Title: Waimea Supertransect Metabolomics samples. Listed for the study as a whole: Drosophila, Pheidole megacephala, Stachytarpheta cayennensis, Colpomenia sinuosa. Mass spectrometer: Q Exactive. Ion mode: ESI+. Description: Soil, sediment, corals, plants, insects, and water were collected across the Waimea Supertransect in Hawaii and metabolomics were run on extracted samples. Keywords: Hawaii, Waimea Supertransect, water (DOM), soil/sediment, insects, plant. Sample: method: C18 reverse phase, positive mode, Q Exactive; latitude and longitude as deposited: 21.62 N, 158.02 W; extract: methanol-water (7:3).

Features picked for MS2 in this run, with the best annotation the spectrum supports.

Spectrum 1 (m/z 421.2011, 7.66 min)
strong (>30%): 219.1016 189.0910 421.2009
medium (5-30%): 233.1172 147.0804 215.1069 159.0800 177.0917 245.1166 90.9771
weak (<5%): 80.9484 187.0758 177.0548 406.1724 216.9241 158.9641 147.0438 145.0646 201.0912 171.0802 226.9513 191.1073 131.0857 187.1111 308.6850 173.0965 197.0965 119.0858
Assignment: Ion C26H29O5+, likely [M+H]+ of C26H28O5; structure open. Likely class: Isoflavonoids.
Ranked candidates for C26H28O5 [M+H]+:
  Cc1c(O)c2c(c3c1OC(C)(C)C=C3)OCC(c1ccc(O)c3c1OC(C)(C)C=C3)C2 19%
  COc1c2c(cc3c1CC(c1ccc(O)c4c1OC(C)(C)C=C4)CO3)OC(C)(C)C=C2 (in silico) 12%
  COc1cc2c(c3c1CC(c1ccc(O)c4c1OC(C)(C)C=C4)CO3)C=CC(C)(C)O2 8%
  not listed 61%
Peak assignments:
  m/z 147.0804 C10H11O+
  m/z 159.0800 C11H11O+
  m/z 177.0548 C10H9O3+
  m/z 177.0917 C11H13O2+
  m/z 187.0758 C12H11O2+
  m/z 189.0910 C12H13O2+
  m/z 215.1069 C14H15O2+
  m/z 219.1016 C13H15O3+
  m/z 233.1172 C14H17O3+
  m/z 421.2009 precursor

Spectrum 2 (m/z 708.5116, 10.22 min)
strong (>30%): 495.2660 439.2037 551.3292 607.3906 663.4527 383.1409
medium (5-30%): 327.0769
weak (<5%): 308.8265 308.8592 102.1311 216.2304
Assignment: No annotation.

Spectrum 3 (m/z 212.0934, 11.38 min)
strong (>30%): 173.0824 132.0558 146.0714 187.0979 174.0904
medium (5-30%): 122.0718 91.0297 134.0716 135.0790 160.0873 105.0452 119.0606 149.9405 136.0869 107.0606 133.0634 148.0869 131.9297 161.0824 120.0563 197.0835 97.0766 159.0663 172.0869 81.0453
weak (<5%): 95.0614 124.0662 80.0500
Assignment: Ion C11H10N5+; neutral C11H9N5, RDBE 10; structure open.
Peak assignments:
  m/z 80.0500 C5H6N+
  m/z 81.0453 C4H5N2+
  m/z 91.0297 C5H3N2+
  m/z 95.0614 C5H7N2+
  m/z 105.0452 C6H5N2+
  m/z 107.0606 C6H7N2+
  m/z 119.0606 C7H7N2+
  m/z 120.0563 C6H6N3+
  m/z 132.0558 C7H6N3+
  m/z 134.0716 C7H8N3+
  m/z 146.0714 C8H8N3+
  m/z 159.0663 C8H7N4+
  m/z 172.0869 C10H10N3+
  m/z 173.0824 C9H9N4+

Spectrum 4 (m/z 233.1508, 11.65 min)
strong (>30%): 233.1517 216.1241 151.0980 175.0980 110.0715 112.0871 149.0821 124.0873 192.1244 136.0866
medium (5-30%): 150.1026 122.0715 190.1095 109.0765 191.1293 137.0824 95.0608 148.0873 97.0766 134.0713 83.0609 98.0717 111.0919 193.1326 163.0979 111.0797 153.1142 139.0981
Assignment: Ion formula C11H17N6+; adduct and structure open. Another ion of the same compound would help confirm this.
Peak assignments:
  m/z 83.0609 C4H7N2+
  m/z 95.0608 C5H7N2+
  m/z 97.0766 C5H9N2+
  m/z 98.0717 C4H8N3+
  m/z 109.0765 C6H9N2+
  m/z 110.0715 C5H8N3+
  m/z 111.0919 C6H11N2+
  m/z 112.0871 C5H10N3+
  m/z 122.0715 C6H8N3+
  m/z 124.0873 C6H10N3+
  m/z 134.0713 C7H8N3+
  m/z 136.0866 C7H10N3+
  m/z 137.0824 C6H9N4+
  m/z 139.0981 C6H11N4+
  m/z 148.0873 C8H10N3+
  m/z 149.0821 C7H9N4+
  m/z 150.1026 C8H12N3+
  m/z 151.0980 C7H11N4+
  m/z 153.1142 C7H13N4+
  m/z 163.0979 C8H11N4+
  m/z 175.0980 C9H11N4+
  m/z 190.1095 C9H12N5+
  m/z 191.1293 C10H15N4+
  m/z 192.1244 C9H14N5+
  m/z 193.1326 C9H15N5+•
  m/z 216.1241 C11H14N5+
  m/z 233.1517 precursor

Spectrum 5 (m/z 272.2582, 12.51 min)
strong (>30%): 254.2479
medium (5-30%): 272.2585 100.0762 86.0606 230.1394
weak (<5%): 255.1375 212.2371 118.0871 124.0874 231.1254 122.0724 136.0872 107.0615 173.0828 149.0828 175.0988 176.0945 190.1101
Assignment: Ion C16H34NO2+, likely [M+H]+ of C16H33NO2; structure open.
Ranked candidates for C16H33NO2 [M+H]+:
  CCCCCCCCCCCCN1CCOC(O)C1 (in silico) 11%
  not listed 89%
Peak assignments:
  m/z 86.0606 C4H8NO+
  m/z 100.0762 C5H10NO+
  m/z 254.2479 C16H32NO+
  m/z 272.2585 precursor
